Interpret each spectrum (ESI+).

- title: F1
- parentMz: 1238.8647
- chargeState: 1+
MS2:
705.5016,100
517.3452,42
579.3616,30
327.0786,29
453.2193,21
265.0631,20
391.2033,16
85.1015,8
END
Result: No annotation. Elutes at 12.9 min.

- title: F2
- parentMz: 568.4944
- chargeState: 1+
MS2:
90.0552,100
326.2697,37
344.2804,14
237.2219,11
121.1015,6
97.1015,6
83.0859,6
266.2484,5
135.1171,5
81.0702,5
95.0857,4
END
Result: The ion is C34H66NO5+. Likely class: Carboxylic acids and derivatives. Confidence 1.00. Elutes at 12.4 min.
Annotated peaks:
- 344.2804 C19H38NO4+
- 326.2697 C19H36NO3+
- 266.2484 C17H32NO+
- 237.2219 C16H29O+
- 135.1171 C10H15+
- 121.1015 C9H13+
- 97.1015 C7H13+
- 95.0857 C7H11+
- 90.0552 C3H8NO2+
- 83.0859 C6H11+
- 81.0702 C6H9+

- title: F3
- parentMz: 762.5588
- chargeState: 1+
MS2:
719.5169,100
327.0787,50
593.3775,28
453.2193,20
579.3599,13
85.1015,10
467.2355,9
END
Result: Unassigned. Elutes at 12.7 min.

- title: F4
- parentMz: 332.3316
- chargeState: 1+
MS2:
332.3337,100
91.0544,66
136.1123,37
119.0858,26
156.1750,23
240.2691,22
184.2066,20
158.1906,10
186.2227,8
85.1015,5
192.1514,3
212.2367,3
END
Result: The ion is C23H42N+. Confidence 1.00. Elutes at 12.4 min.
Annotated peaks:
- 332.3337 C23H42N+ precursor
- 240.2691 C16H34N+ (C7H8 lost)
- 186.2227 C12H28N+
- 184.2066 C12H26N+
- 158.1906 C10H24N+
- 156.1750 C10H22N+
- 136.1123 C9H14N+
- 119.0858 C9H11+
- 91.0544 C7H7+
- 85.1015 C6H13+

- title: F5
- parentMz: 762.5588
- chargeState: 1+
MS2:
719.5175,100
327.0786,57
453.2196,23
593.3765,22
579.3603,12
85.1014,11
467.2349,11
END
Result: Unassigned. Elutes at 12.8 min.

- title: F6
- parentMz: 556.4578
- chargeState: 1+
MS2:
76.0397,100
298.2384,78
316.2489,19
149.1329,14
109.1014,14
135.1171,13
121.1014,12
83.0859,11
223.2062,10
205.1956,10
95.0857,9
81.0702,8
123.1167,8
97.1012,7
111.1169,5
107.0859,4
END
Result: The ion is C32H62NO6+. Confidence 1.00. Elutes at 12.6 min.
Annotated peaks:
- 316.2489 C17H34NO4+
- 298.2384 C17H32NO3+
- 223.2062 C15H27O+
- 205.1956 C15H25+
- 149.1329 C11H17+
- 135.1171 C10H15+
- 123.1167 C9H15+
- 121.1014 C9H13+
- 111.1169 C8H15+
- 109.1014 C8H13+
- 107.0859 C8H11+
- 97.1012 C7H13+
- 95.0857 C7H11+
- 83.0859 C6H11+
- 81.0702 C6H9+
- 76.0397 C2H6NO2+

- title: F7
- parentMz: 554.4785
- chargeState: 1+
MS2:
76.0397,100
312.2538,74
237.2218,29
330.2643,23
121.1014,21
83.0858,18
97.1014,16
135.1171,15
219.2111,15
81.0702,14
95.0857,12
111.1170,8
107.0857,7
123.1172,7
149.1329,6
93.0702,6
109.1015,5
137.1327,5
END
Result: The ion is C33H64NO5+. Likely class: Carboxylic acids and derivatives. Confidence 1.00. Elutes at 12.8 min.
Annotated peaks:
- 330.2643 C18H36NO4+
- 312.2538 C18H34NO3+
- 237.2218 C16H29O+
- 219.2111 C16H27+
- 149.1329 C11H17+
- 137.1327 C10H17+
- 135.1171 C10H15+
- 123.1172 C9H15+
- 121.1014 C9H13+
- 111.1170 C8H15+
- 109.1015 C8H13+
- 107.0857 C8H11+
- 97.1014 C7H13+
- 95.0857 C7H11+
- 93.0702 C7H9+
- 83.0858 C6H11+
- 81.0702 C6H9+
- 76.0397 C2H6NO2+

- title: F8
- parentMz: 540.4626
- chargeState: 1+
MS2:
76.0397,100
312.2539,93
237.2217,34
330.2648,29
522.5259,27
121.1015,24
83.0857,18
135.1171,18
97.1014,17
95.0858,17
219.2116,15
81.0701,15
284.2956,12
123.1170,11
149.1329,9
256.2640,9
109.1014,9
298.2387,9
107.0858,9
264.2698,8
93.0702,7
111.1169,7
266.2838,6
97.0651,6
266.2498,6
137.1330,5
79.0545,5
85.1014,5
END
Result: The ion is C32H62NO5+. Likely class: Carboxylic acids and derivatives. Confidence 1.00. Elutes at 12.2 min.
Annotated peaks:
- 330.2648 C18H36NO4+
- 312.2539 C18H34NO3+
- 298.2387 C17H32NO3+
- 284.2956 C18H38NO+
- 266.2838 C18H36N+
- 264.2698 C18H34N+
- 256.2640 C16H34NO+
- 237.2217 C16H29O+
- 219.2116 C16H27+
- 149.1329 C11H17+
- 137.1330 C10H17+
- 135.1171 C10H15+
- 123.1170 C9H15+
- 121.1015 C9H13+
- 111.1169 C8H15+
- 109.1014 C8H13+
- 107.0858 C8H11+
- 97.1014 C7H13+
- 97.0651 C6H9O+
- 95.0858 C7H11+
- 93.0702 C7H9+
- 85.1014 C6H13+
- 83.0857 C6H11+
- 81.0701 C6H9+
- 79.0545 C6H7+
- 76.0397 C2H6NO2+

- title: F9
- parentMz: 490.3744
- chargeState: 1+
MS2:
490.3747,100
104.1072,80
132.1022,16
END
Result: The ion is C26H52NO7+. Confidence 0.99. Elutes at 12.8 min.
Annotated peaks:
- 490.3747 C26H52NO7+ precursor
- 132.1022 C6H14NO2+
- 104.1072 C5H14NO+

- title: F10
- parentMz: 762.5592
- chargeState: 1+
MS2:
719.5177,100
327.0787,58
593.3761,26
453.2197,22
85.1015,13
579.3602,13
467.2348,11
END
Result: Not annotated. Elutes at 12.4 min.

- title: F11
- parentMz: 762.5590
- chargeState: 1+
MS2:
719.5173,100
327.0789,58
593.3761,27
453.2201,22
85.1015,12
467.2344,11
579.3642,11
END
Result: Unknown. Elutes at 12.6 min.

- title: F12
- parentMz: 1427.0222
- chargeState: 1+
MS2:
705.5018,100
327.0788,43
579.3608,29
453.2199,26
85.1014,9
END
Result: Not annotated. Elutes at 12.6 min.

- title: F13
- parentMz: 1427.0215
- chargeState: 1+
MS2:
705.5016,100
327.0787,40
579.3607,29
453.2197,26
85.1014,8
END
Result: Unassigned. Elutes at 12.9 min.

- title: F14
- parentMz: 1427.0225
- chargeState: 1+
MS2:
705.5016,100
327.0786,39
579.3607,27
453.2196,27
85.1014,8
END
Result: Unknown. Elutes at 12.8 min.

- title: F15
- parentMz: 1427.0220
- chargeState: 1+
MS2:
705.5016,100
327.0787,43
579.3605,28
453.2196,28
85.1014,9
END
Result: Unknown. Elutes at 12.7 min.

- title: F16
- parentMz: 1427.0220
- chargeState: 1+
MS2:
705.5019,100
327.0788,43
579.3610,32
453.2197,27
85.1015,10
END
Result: Unassigned. Elutes at 12.3 min.

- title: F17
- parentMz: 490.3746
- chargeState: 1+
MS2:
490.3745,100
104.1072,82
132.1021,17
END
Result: The ion is C26H52NO7+. Confidence 0.99. Elutes at 12.4 min.
Annotated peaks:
- 490.3745 C26H52NO7+ precursor
- 132.1021 C6H14NO2+
- 104.1072 C5H14NO+

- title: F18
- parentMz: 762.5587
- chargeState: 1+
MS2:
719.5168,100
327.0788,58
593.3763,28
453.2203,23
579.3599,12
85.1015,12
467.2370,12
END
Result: Unassigned. Elutes at 12.3 min.

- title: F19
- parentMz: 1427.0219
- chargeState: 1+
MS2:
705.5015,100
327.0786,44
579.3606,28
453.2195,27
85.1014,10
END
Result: Unassigned. Elutes at 12.5 min.

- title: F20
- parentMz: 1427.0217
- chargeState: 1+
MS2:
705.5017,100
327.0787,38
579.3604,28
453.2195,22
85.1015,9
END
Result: Unknown. Elutes at 12.4 min.

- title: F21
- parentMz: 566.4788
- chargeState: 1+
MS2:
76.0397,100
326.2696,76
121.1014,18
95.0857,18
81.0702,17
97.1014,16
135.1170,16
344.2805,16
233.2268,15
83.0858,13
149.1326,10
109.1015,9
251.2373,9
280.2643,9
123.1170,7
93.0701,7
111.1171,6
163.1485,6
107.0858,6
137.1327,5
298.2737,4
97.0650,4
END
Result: The ion is C34H64NO5+. Likely class: Carboxylic acids and derivatives. Confidence 1.00. Elutes at 12.3 min.
Annotated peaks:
- 344.2805 C19H38NO4+
- 326.2696 C19H36NO3+
- 298.2737 C18H36NO2+
- 280.2643 C18H34NO+
- 251.2373 C17H31O+
- 233.2268 C17H29+
- 163.1485 C12H19+
- 149.1326 C11H17+
- 137.1327 C10H17+
- 135.1170 C10H15+
- 123.1170 C9H15+
- 121.1014 C9H13+
- 111.1171 C8H15+
- 109.1015 C8H13+
- 107.0858 C8H11+
- 97.1014 C7H13+
- 97.0650 C6H9O+
- 95.0857 C7H11+
- 93.0701 C7H9+
- 83.0858 C6H11+
- 81.0702 C6H9+
- 76.0397 C2H6NO2+

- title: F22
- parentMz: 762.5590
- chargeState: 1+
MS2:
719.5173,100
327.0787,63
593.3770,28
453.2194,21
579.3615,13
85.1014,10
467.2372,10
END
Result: No confident match or formula. Elutes at 12.5 min.

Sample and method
Source given for the study: environmental samples
Mass spectrometer: Q Exactive
Sample: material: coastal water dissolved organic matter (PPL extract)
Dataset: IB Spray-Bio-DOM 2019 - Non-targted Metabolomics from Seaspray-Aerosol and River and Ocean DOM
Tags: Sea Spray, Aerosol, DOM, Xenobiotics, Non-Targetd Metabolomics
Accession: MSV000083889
